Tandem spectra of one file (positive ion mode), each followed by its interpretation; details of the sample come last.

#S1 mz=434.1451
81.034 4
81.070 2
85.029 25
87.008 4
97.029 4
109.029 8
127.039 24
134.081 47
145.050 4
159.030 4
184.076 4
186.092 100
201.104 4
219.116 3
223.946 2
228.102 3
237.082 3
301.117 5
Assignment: C21H24NO9+; most likely C21H23NO9 as [M+H]+. No structure assigned. Elutes at 3.3 min.
Peak assignments: 85.029 C4H5O2+; 97.029 C5H5O2+; 109.029 C6H5O2+; 127.039 C6H7O3+; 134.081 C5H12NO3+; 145.050 C6H9O4+; 186.092 C12H12NO+
Chance of each structure for C21H23NO9 [M+H]+: O=C(O)CC(=O)OCC1OC(Oc2ccc(Nc3ccccc3)cc2)C(O)C(O)C1O (in silico), p=15%; none of these, p=85%

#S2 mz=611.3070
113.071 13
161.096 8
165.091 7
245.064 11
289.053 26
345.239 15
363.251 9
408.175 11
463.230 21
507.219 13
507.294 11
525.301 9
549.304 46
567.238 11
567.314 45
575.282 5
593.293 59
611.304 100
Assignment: C29H48NaO12+; most likely C29H48O12 as [M+Na]+. No structure assigned. Likely class: Prenol lipids. Elutes at 3.3 min.
Peak assignments: 161.096 C11H13O+; 165.091 C10H13O2+; 245.064 C8H14NaO7+; 289.053 C9H14NaO9+; 345.239 C20H34NaO3+; 408.175 C19H29NaO8+•; 463.230 C23H36NaO8+; 507.219 C24H36NaO10+; 525.301 C26H46NaO9+ (C3H2O3 lost); 549.304 C28H46NaO9+ (CH2O3 lost); 567.314 C28H48NaO10+ (CO2 lost); 593.293 C29H46NaO11+ (H2O lost); 611.304 C29H48NaO12+ precursor

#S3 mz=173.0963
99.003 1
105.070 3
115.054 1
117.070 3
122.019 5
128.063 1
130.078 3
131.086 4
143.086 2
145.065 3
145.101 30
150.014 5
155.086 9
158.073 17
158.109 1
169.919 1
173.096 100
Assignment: Composition C12H13O+; not identified further. Elutes at 3.4 min.
Peak assignments: 105.070 C8H9+ (C4H4O lost); 117.070 C9H9+ (C3H4O lost); 131.086 C10H11+ (C2H2O lost); 143.086 C11H11+ (CH2O lost); 145.065 C10H9O+ (C2H4 lost); 145.101 C11H13+ (CO lost); 155.086 C12H11+ (H2O lost); 158.073 C11H10O+•; 173.096 C12H13O+ precursor

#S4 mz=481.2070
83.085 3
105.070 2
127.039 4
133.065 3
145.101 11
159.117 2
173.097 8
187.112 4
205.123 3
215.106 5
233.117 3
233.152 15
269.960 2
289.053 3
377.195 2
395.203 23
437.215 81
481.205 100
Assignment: C22H34NaO10+; most likely C22H34O10 as [M+Na]+. No structure assigned. Elutes at 3.4 min.
Peak assignments: 127.039 C6H7O3+; 145.101 C11H13+; 173.097 C12H13O+; 187.112 C13H15O+; 215.106 C14H15O2+; 233.152 C13H22NaO2+; 395.203 C19H32NaO7+ (C3H2O3 lost); 437.215 C21H34NaO8+ (CO2 lost); 481.205 C22H34NaO10+ precursor
Chance of each structure for C22H34O10 [M+Na]+: CC1=CC(=O)CC(C)(C)C1CCC(C)OC1OC(COC(=O)CC(=O)O)C(O)C(O)C1O, p=29%; none of these, p=71%

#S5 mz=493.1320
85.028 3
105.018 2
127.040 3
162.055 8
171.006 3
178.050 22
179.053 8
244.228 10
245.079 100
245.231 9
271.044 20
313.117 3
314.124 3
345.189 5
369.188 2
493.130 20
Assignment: C21H26NaO12+; most likely C21H26O12 as [M+Na]+. No structure assigned. Likely class: Carboxylic acids and derivatives. Another ion of the same compound would help confirm this. Elutes at 3.5 min.
Peak assignments: 245.079 C12H14NaO4+; 493.130 C21H26NaO12+ precursor

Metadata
Organism or sample type: Cucumis melo
MS platform: Q Exactive
This injection: treatment: Bacillus FZB42; material: leaf 4
Project: bacterized plants
Keywords: Bacterized plants
MassIVE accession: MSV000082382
